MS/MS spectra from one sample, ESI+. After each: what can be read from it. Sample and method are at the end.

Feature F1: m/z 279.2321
**+++ above 20% of base peak** 79.0549 [C6H7+] 81.0705 [C6H9+] 83.0861 [C6H11+] 93.0704 [C7H9+] 95.0860 [C7H11+] 107.0859 [C8H11+] 109.0652 [C7H9O+] 109.1015 [C8H13+] 119.0857 [C9H11+] 121.1013 [C9H13+] 123.1170 [C9H15+] 127.1118 133.1012 [C10H13+] 135.1168 [C10H15+] 149.1325 [C11H17+] 261.2251 279.2360
**++ 5-20%** 97.0651 [C6H9O+] 105.0702 [C8H9+] 111.0806 [C7H11O+] 147.1168 [C11H15+] 149.0234
-> C18H30O2, seen as [M+H]+: FA 18:3. (fatty acid). tR 276 s.

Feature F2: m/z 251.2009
**+++ above 20% of base peak** 79.0548 [C6H7+] 81.0705 [C6H9+] 83.0862 [C6H11+] 93.0704 [C7H9+] 95.0860 [C7H11+] 97.0653 [C6H9O+] 98.9846 107.0859 [C8H11+] 109.1016 [C8H13+] 119.0858 [C9H11+] 121.1014 [C9H13+] 123.1170 [C9H15+] 133.1011 [C10H13+] 135.0805 [C9H11O+] 135.1170 [C10H15+] 149.0961 [C10H13O+] 149.1324 [C11H17+] 151.1117 [C10H15O+] 191.1794 [C14H23+ loss of C2H4O2] 215.1789 [C16H23+ loss of 2 H2O] 233.1896 [C16H25O+ loss of H2O] 251.2007 [C16H27O2+ precursor]
-> Composition C16H27O2+; not identified further. Estimated probability 1.00. tR 284 s.

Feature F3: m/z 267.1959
**+++ above 20% of base peak** 79.0548 [C6H7+] 81.0705 [C6H9+] 83.0861 [C6H11+] 93.0704 [C7H9+] 95.0860 [C7H11+] 97.0653 [C6H9O+] 107.0859 [C8H11+] 109.1015 [C8H13+] 119.0858 [C9H11+] 121.1014 [C9H13+] 123.1171 [C9H15+] 125.0599 [C7H9O2+] 133.1013 [C10H13+] 135.1169 [C10H15+] 151.1117 [C10H15O+] 221.1897 [C15H25O+ loss of CH2O2] 225.1850 [C14H25O2+ loss of C2H2O] 249.1848 [C16H25O2+ loss of H2O] 251.2004 267.1974 [C16H27O3+ precursor]
**++ 5-20%** 111.0809 [C7H11O+] 123.0807 [C8H11O+]
-> Likely formula C16H26O3 ([M+H]+, ion C16H27O3+). Estimated probability 0.78. tR 284 s.
Chance of each structure for C16H26O3 [M+H]+: 9-(5-propylfuran-2-yl)nonanoic acid, CCCc1ccc(CCCCCCCCC(=O)O)o1 23%; 5-Butyl-2-furanoctanoic acid, CCCCc1ccc(CCCCCCCC(=O)O)o1 13%; something else 64%

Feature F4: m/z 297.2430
**+++ above 20% of base peak** 79.0548 [C6H7+] 81.0705 [C6H9+] 83.0861 [C6H11+] 93.0704 [C7H9+] 95.0860 [C7H11+] 97.1016 [C7H13+] 101.0601 [C5H9O2+] 107.0495 [C7H7O+] 107.0859 [C8H11+] 109.1015 [C8H13+] 111.0808 [C7H11O+] 121.1014 [C9H13+] 123.1171 [C9H15+] 125.0962 [C8H13O+] 133.0648 [C9H9O+] 133.1012 [C10H13+] 135.1169 [C10H15+] 147.1167 [C11H15+] 165.0547 252.1958 253.1980 279.2359
-> Composition C18H33O3+; not identified further. Estimated probability 1.00. tR 285 s.

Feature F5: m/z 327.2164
**+++ above 20% of base peak** 91.0547 [C7H7+] 101.0601 [C5H9O2+] 111.0443 [C6H7O2+] 129.0547 [C6H9O3+]
**++ 5-20%** 81.0704 [C6H9+] 83.0497 [C5H7O+] 83.0861 [C6H11+] 93.0703 [C7H9+] 95.0860 [C7H11+] 97.1016 [C7H13+] 107.0858 [C8H11+] 121.1013 [C9H13+] 147.0651 [C6H11O4+] 149.0233 [C8H5O3+] 163.1480 [C12H19+] 181.1586 [C12H21O+]
**+ below 5%** 97.0652 109.1015 111.0807 125.0962 199.1691 263.2003
-> Best ion formula, uncertain: C18H31O5+. Estimated probability 0.77. tR 290 s.

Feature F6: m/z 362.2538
**+++ above 20% of base peak** 101.0601 [C5H9O2+] 111.0444 [C6H7O2+] 129.0547 [C6H9O3+] 147.0651 [C6H11O4+] 163.1480 [C12H19+] 181.1586 [C12H21O+] 199.1692 [C12H23O2+] 327.2165 [C18H31O5+ loss of H2O + NH3]
**++ 5-20%** 81.0705 [C6H9+] 83.0497 [C5H7O+] 83.0861 [C6H11+] 93.0703 [C7H9+] 95.0860 [C7H11+] 97.1016 [C7H13+] 107.0859 [C8H11+] 109.1015 [C8H13+] 121.1013 [C9H13+] 125.0962 [C8H13O+] 182.1620 200.1724 309.2059 [C18H29O4+ loss of 2 H2O + NH3] 328.2205
-> Likely formula C18H32O6 ([M+NH4]+, ion C18H36NO6+). Class: Fatty Acyls. Estimated probability 0.99. tR 291 s.
Chance of each structure for C18H32O6 [M+NH4]+: O=C(O)CCCCCCCCCCCOC(=O)CCCCC(=O)O (in silico) 12%; something else 88%

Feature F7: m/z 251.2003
**+++ above 20% of base peak** 79.0548 [C6H7+] 81.0705 [C6H9+] 93.0704 [C7H9+] 95.0860 [C7H11+] 97.0653 [C6H9O+] 107.0859 [C8H11+] 109.1015 [C8H13+] 121.1014 [C9H13+] 123.1170 [C9H15+] 133.1012 [C10H13+] 135.1169 [C10H15+] 155.0855 211.1482 251.2004 [C16H27O2+ precursor]
**++ 5-20%** 83.0861 [C6H11+] 95.0496 [C6H7O+] 97.1016 [C7H13+] 119.0857 [C9H11+] 155.1428 [C10H19O+ loss of C6H8O] 197.1327 217.1950 233.1897 [C16H25O+ loss of H2O]
-> Composition C16H27O2+; not identified further. Estimated probability 1.00. tR 299 s.

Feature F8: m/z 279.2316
**+++ above 20% of base peak** 81.0705 [C6H9+] 83.0861 [C6H11+] 93.0703 [C7H9+] 95.0860 [C7H11+] 97.1016 [C7H13+] 107.0859 [C8H11+] 109.1015 [C8H13+] 119.0858 [C9H11+] 121.1013 [C9H13+] 123.1170 [C9H15+] 133.1012 [C10H13+] 135.1169 [C10H15+] 141.1273 [C9H17O+] 147.1166 [C11H15+] 155.1429 [C10H19O+] 261.2210 [C18H29O+ loss of H2O] 263.2045
**++ 5-20%** 79.0548 [C6H7+] 85.1017 [C6H13+] 137.1324 [C10H17+] 149.0961 [C10H13O+] 149.1324 [C11H17+]
-> Composition C18H31O2+; not identified further. Class: Fatty Acyls. Estimated probability 1.00. tR 300 s.

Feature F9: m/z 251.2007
**+++ above 20% of base peak** 81.0705 [C6H9+] 93.0703 [C7H9+] 95.0860 [C7H11+] 107.0858 [C8H11+] 109.1015 [C8H13+] 121.1013 [C9H13+] 123.1170 [C9H15+] 135.1168 [C10H15+] 251.2004 [C16H27O2+ precursor]
**++ 5-20%** 79.0548 [C6H7+] 83.0497 [C5H7O+] 83.0861 [C6H11+] 85.0653 [C5H9O+] 97.0652 [C6H9O+] 97.1016 [C7H13+] 119.0858 [C9H11+] 133.1012 [C10H13+] 147.1168 [C11H15+] 149.1324 [C11H17+] 191.1793 [C14H23+ loss of C2H4O2] 215.1794 [C16H23+ loss of 2 H2O] 217.1951
-> Composition C16H27O2+; not identified further. Estimated probability 1.00. tR 309 s.

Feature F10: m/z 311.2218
**+++ above 20% of base peak** 81.0705 [C6H9+] 95.0860 [C7H11+] 293.2108 [C18H29O3+ loss of H2O] 294.2141
**++ 5-20%** 79.0548 [C6H7+] 83.0861 [C6H11+] 91.0547 [C7H7+] 93.0703 [C7H9+] 97.1016 [C7H13+] 99.0808 [C6H11O+] 107.0859 [C8H11+] 109.1015 [C8H13+] 111.0444 [C6H7O2+] 121.1014 [C9H13+] 123.1169 [C9H15+] 125.0962 [C8H13O+] 133.1012 [C10H13+] 135.1168 [C10H15+] 247.2055 [C17H27O+ loss of CH2O2 + H2O] 275.2005 [C18H27O2+ loss of 2 H2O] 277.2159 295.2262
-> Composition C18H31O4+; not identified further. Estimated probability 1.00. tR 309 s.

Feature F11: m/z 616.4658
**+++ above 20% of base peak** 89.0602 [C4H9O2+] 133.0860 [C6H13O3+]
**++ 5-20%** 85.1017 [C6H13+] 87.0446 [C4H7O2+] 117.0912 [C6H13O2+] 177.1121 [C8H17O4+] 229.2159 [C14H29O2+]
**+ below 5%** 83.0861 [C6H11+] 90.0635 95.0860 97.1017 109.1015 121.0649 125.0961 134.0893 201.1121 227.1270 273.2425 447.3469 599.4371
-> Likely formula C30H62O11 ([M+NH4]+, ion C30H66NO11+). Class: Organooxygen compounds. Estimated probability 0.95. tR 313 s.
Chance of each structure for C30H62O11 [M+NH4]+: CCCCCCCCCCOCCOCCOCCOCCOCCOCCOCCOCCOCCOCCO 60%; something else 40%

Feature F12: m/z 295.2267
**+++ above 20% of base peak** 79.0548 [C6H7+] 81.0340 [C5H5O+] 81.0704 [C6H9+] 93.0703 [C7H9+] 95.0495 [C6H7O+] 95.0859 [C7H11+] 105.0702 [C8H9+] 107.0858 [C8H11+] 109.1014 [C8H13+] 121.1013 [C9H13+] 133.1011 [C10H13+] 135.1168 [C10H15+] 151.1116 [C10H15O+] 161.1323 [C12H17+] 179.1428 [C12H19O+] 277.2159 [C18H29O2+ loss of H2O] 278.2189
**++ 5-20%** 83.0861 [C6H11+] 99.0808 [C6H11O+] 119.0856 [C9H11+] 147.1167 [C11H15+] 149.1323 [C11H17+]
-> Composition C18H31O3+; not identified further. Estimated probability 1.00. tR 319 s.

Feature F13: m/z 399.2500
**+++ above 20% of base peak** 83.0861 [C6H11+] 101.0965 [C6H13O+ (*CCOCCCC)] 199.0729 [C6H16O5P+] 299.1614
**++ 5-20%** 98.9846 [H4O4P+] 125.0000 [C2H6O4P+] 143.0103 [C2H8O5P+] 200.0761 300.1642 399.2495 [C18H40O7P+ precursor]
**+ below 5%** 89.0602
-> [M+H]+, C18H39O7P, CCCCOCCOP(=O)(OCCOCCCC)OCCOCCCC, Tri(butoxyethyl)phosphate [level 2]. (Organic phosphoric acids and derivatives). tR 320 s.

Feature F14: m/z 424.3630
**+++ above 20% of base peak** 85.1017 [C6H13+] 89.0602 133.0860 407.3366 [C22H47O6+ loss of NH3]
**++ 5-20%** 81.0705 [C6H9+] 87.0446 [C4H7O2+] 90.0635 95.0861 [C7H11+] 103.0393 [C4H7O3+] 103.0757 [C5H11O2+] 177.1120 239.1487 [C10H23O6+] 383.2040 408.3405
**+ below 5%** 83.0861 97.1016 [C7H13+] 107.0706 121.1012 134.0892 151.0966 [C6H15O4+] 240.1517 257.2471
-> Laureth-5, CCCCCCCCCCCCOCCOCCOCCOCCOCCO or a close isomer (C22H46O6, [M+NH4]+). Class: Organooxygen compounds. Estimated probability 0.92. tR 324 s.
Chance of each structure for C22H46O6 [M+NH4]+: Laureth-5, CCCCCCCCCCCCOCCOCCOCCOCCOCCO 49%; something else 51%

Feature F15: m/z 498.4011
**+++ above 20% of base peak** 85.1017 [C6H13+] 89.0602 [C4H9O2+] 133.0860 [C6H13O3+]
**++ 5-20%** 81.0704 [C6H9+] 83.0861 [C6H11+] 87.0445 [C4H7O2+] 90.0635 91.0546 [C7H7+] 95.0859 [C7H11+] 97.1016 [C7H13+] 117.0913 [C6H13O2+] 131.0703 [C6H11O3+] 149.0233 177.1121 [C8H17O4+] 185.0808 [C9H13O4+] 203.0914 [C9H15O5+] 243.2314 [C15H31O2+] 257.2108 [C15H29O3+] 283.1745 327.2007 481.3715
**+ below 5%** 109.1014 [C8H13+]
-> Likely formula C25H52O8 ([M+NH4]+, ion C25H56NO8+). Class: Organooxygen compounds. Estimated probability 0.96. tR 324 s.
Chance of each structure for C25H52O8 [M+NH4]+: CCCCCCCCCCCOCCOCCOCCOCCOCCOCCOCCO 37%; something else 63%

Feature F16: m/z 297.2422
**+++ above 20% of base peak** 81.0704 [C6H9+] 95.0860 [C7H11+] 183.1379 [C11H19O2+] 251.2367 [C17H31O+ loss of CH2O2]
**++ 5-20%** 83.0861 [C6H11+] 93.0703 [C7H9+] 107.0858 [C8H11+] 109.1014 [C8H13+] 121.1013 [C9H13+] 123.1169 [C9H15+] 135.1168 [C10H15+] 141.1273 [C9H17O+] 153.1273 [C10H17O+] 169.1222 [C10H17O2+] 169.1586 [C11H21O+] 184.1412 252.2401 279.2316 [C18H31O2+ loss of H2O]
**+ below 5%** 79.0548 97.1016 [C7H13+] 261.2211 [C18H29O+ loss of 2 H2O] 280.2351
-> Composition C18H33O3+; not identified further. Estimated probability 0.99. tR 325 s.

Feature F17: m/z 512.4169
**+++ above 20% of base peak** 89.0602 [C4H9O2+] 133.0860 [C6H13O3+]
**++ 5-20%** 85.1017 [C6H13+] 87.0446 [C4H7O2+] 97.1016 [C7H13+] 117.0912 [C6H13O2+] 149.0233 177.1120 [C8H17O4+] 257.2108 [C15H29O3+] 257.2469 327.2008 495.3900 [C26H55O8+ loss of NH3]
**+ below 5%** 83.0861 90.0635 95.0860 111.1171 134.0893 173.1534 221.1379 [C10H21O5+] 223.0601 301.2734 496.3933
-> Likely formula C26H54O8 ([M+NH4]+, ion C26H58NO8+). Class: Organooxygen compounds. Estimated probability 0.97. tR 327 s.
Chance of each structure for C26H54O8 [M+NH4]+: Dodecylheptaglycol, CCCCCCCCCCCCOCCOCCOCCOCCOCCOCCOCCO 60%; something else 40%

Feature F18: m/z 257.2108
**+++ above 20% of base peak** 95.0860 [C7H11+] 109.1015 [C8H13+] 257.2109 [C15H29O3+ precursor]
**++ 5-20%** 81.0705 [C6H9+] 83.0861 [C6H11+] 85.1017 [C6H13+] 89.0602 97.1016 [C7H13+] 123.1170 [C9H15+] 183.1742 [C12H23O+ loss of C3H6O2] 201.1847 [C12H25O2+ loss of C3H4O]
**+ below 5%** 85.0653 [C5H9O+] 91.0547 [C7H7+] 96.0892 103.0757 [C5H11O2+] 107.0858 [C8H11+] 110.1047 117.0913 [C6H13O2+] 129.0183 133.1010 [C10H13+] 165.1639 [C12H21+ loss of C3H8O3] 184.1775
-> Composition C15H29O3+; not identified further. Estimated probability 1.00. tR 327 s.

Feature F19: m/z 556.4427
**+++ above 20% of base peak** 89.0602 [C4H9O2+] 133.0860 [C6H13O3+]
**++ 5-20%** 85.1017 [C6H13+] 87.0446 [C4H7O2+] 115.1120 117.0912 [C6H13O2+] 173.1535 177.1121 [C8H17O4+] 371.2274 [C16H35O9+] 539.4152 [C28H59O9+ loss of NH3]
**+ below 5%** 83.0861 [C6H11+] 90.0635 95.0860 97.1016 [C7H13+] 103.0758 109.1014 134.0892 145.1223 221.1378 257.2113 257.2473 [C16H33O2+] 447.3471
-> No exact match. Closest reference: Polidocanol, CCCCCCCCCCCCOCCOCCOCCOCCOCCOCCOCCOCCOCCO ([M+NH4]+ 600.4681), shifted by -44.0262 (-C2H4O). Formula C28H58O9, [M+NH4]+. The formula is firmer than the structure. tR 328 s.

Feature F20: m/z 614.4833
**+++ above 20% of base peak** 89.0602 [C4H9O2+] 115.1120 [C7H15O+] 117.0912 [C6H13O2+] 173.1536 [C10H21O2+]
**++ 5-20%** 85.1017 [C6H13+] 101.0965 [C6H13O+] 133.0860 [C6H13O3+] 174.1569 175.1329 [C9H19O3+] 177.1122 [C8H17O4+] 231.1954 [C13H27O3+]
**+ below 5%** 97.1015 [C7H13+] 115.0757 116.1152 118.0946 159.1379 233.1745 447.3470 597.4578
-> Likely formula C31H64O10 ([M+NH4]+, ion C31H68NO10+). Class: Organooxygen compounds. Estimated probability 0.97. tR 329 s.
Chance of each structure for C31H64O10 [M+NH4]+: CCCCOCC(C)OCC(C)OCC(C)OCC(C)OCC(C)OCC(C)OCC(C)OCC(C)OCC(C)O 43%; CCCCOC(C)COC(C)COC(C)COC(C)COC(C)COC(C)COC(C)COC(C)COC(C)CO 14%; something else 43%

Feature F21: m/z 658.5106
**+++ above 20% of base peak** 85.1017 [C6H13+] 89.0602 [C4H9O2+] 133.0860 [C6H13O3+] 177.1120 [C8H17O4+]
**++ 5-20%** 87.0446 [C4H7O2+] 103.0394 117.0912 [C6H13O2+] 641.4829 [C33H69O11+ loss of NH3]
**+ below 5%** 90.0635 97.1016 [C7H13+] 99.1172 [C7H15+] 111.1171 [C8H15+] 113.1327 [C8H17+] 131.0704 [C6H11O3+] 134.0894 221.1381 [C10H21O5+] 271.2626 315.2889 459.2792 658.5158 [C33H72NO11+ precursor]
-> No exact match. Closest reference: Polidocanol, CCCCCCCCCCCCOCCOCCOCCOCCOCCOCCOCCOCCOCCO ([M+NH4]+ 600.4681), shifted by +58.0419 (+C3H6O). That gives C33H68O11 ([M+NH4]+). Treat the relationship as a lead only. tR 330 s.

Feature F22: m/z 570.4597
**+++ above 20% of base peak** 85.1017 [C6H13+] 89.0602 [C4H9O2+] 133.0859 [C6H13O3+] 177.1120 [C8H17O4+]
**++ 5-20%** 87.0445 [C4H7O2+] 103.0393 117.0912 [C6H13O2+] 134.0893 221.1380 [C10H21O5+] 371.2271 553.4306 [C29H61O9+ loss of NH3]
**+ below 5%** 83.0861 [C6H11+] 90.0634 97.1016 [C7H13+] 99.1172 [C7H15+] 111.1171 [C8H15+] 113.1326 [C8H17+] 271.2628 [C17H35O2+] 283.1747 [C12H27O7+] 315.2887 554.4351
-> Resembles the [M+NH4]+ spectrum of Polidocanol (CCCCCCCCCCCCOCCOCCOCCOCCOCCOCCOCCOCCOCCO, m/z 600.4681); the precursor differs by -CH2O. Ion C29H64NO9+, neutral C29H60O9. Treat the relationship as a lead only. tR 331 s.

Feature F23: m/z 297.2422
**+++ above 20% of base peak** 79.0548 [C6H7+] 81.0704 [C6H9+] 83.0861 [C6H11+] 85.1017 [C6H13+] 93.0703 [C7H9+] 95.0859 [C7H11+] 97.0652 [C6H9O+] 97.1016 [C7H13+] 107.0858 [C8H11+] 109.1014 [C8H13+] 121.1013 [C9H13+] 123.1169 [C9H15+] 135.1168 [C10H15+] 149.1324 [C11H17+] 183.1379 [C11H19O2+] 183.1740 [C12H23O+] 233.2261 [C17H29+ loss of CH2O2 + H2O] 251.2366 [C17H31O+ loss of CH2O2] 279.2317 [C18H31O2+ loss of H2O]
**++ 5-20%** 137.1324 [C10H17+] 141.1272 [C9H17O+] 243.2106 [C18H27+ loss of 3 H2O]
-> Composition C18H33O3+; not identified further. Estimated probability 1.00. tR 331 s.

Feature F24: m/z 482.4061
**+++ above 20% of base peak** 85.1017 [C6H13+] 89.0602 133.0860 177.1120 283.1748 [C12H27O7+] 465.3784 [C25H53O7+ loss of NH3]
**++ 5-20%** 103.0394 [C4H7O3+] 466.3817
**+ below 5%** 87.0445 90.0635 99.1172 [C7H15+] 111.1170 113.1328 117.0912 134.0893 183.2108 195.1225 [C8H19O5+] 239.1488 284.1780
-> Likely formula C25H52O7 ([M+NH4]+, ion C25H56NO7+). Class: Organooxygen compounds. Estimated probability 0.99. tR 333 s.
Chance of each structure for C25H52O7 [M+NH4]+: CCCCCCCCCCCCCOCCOCCOCCOCCOCCOCCO 30%; CC(C)CCCCCCCCCCOCCOCCOCCOCCOCCOCCO 9%; something else 61%

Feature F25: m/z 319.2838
**+++ above 20% of base peak** 85.1017 [C6H13+] 89.0238 89.0602 151.0964 [C6H15O4+]
**++ 5-20%** 90.0635 107.0706 [C4H11O3+] 133.0860 145.0859
-> Formula C18H38O4, ion [M+H]+. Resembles Triethylene Glycol Monododecyl Ether (CCCCCCCCCCCCOCCOCCOCCO) but not peak for peak; possibly an isomer. Chain isomers are possible. tR 334 s.

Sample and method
Source given for the study: environmental samples
MS platform: Q-Exactive
Preparation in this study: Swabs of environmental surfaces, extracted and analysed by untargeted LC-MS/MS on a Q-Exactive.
This injection: setting: human habitat; material: environmental swab
Study: MS Human Habitat Group 2
Accession: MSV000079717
